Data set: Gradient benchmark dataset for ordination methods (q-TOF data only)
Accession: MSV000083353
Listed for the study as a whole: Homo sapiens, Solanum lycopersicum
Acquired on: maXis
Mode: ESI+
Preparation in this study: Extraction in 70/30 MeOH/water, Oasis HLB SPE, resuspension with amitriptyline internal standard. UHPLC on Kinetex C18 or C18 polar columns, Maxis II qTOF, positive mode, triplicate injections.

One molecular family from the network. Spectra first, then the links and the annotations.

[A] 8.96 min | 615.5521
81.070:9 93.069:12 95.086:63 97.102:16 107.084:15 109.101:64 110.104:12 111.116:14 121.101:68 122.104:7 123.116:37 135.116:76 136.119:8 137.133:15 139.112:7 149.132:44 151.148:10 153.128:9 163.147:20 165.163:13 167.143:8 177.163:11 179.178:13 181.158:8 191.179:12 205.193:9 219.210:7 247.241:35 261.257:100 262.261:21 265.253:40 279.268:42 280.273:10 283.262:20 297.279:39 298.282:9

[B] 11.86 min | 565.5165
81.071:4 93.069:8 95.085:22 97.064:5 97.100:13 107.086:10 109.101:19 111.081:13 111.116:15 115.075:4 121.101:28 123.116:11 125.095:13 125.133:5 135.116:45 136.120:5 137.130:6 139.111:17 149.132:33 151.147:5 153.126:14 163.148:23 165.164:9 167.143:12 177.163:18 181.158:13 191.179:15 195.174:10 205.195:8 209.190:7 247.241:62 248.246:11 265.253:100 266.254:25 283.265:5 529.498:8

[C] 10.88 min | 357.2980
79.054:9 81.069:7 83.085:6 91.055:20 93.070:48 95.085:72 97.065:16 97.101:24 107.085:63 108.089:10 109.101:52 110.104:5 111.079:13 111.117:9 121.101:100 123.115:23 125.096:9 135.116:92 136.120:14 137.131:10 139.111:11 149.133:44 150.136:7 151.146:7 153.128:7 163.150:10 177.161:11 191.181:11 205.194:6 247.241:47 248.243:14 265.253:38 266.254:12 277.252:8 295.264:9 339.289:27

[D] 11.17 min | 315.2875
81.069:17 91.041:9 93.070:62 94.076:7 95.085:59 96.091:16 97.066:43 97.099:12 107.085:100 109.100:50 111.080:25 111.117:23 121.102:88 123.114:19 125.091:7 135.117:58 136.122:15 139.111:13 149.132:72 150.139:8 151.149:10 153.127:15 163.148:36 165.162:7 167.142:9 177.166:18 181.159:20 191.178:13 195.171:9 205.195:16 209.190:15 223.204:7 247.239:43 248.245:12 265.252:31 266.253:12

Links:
D to C: +42.011, +C2H2O
C to B: +208.219, +C15H28
C to A: +258.254, +C16H34O2

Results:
C: MG 18:1, C21H40O4, [M+H]+ (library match).
D: Likely formula C19H38O3 ([M+H]+, ion C19H39O3+).
B: The ion is C36H69O4+.
A: Formula C37H74O6 ([M+H]+), rings plus double bonds: 1. No structure assigned.
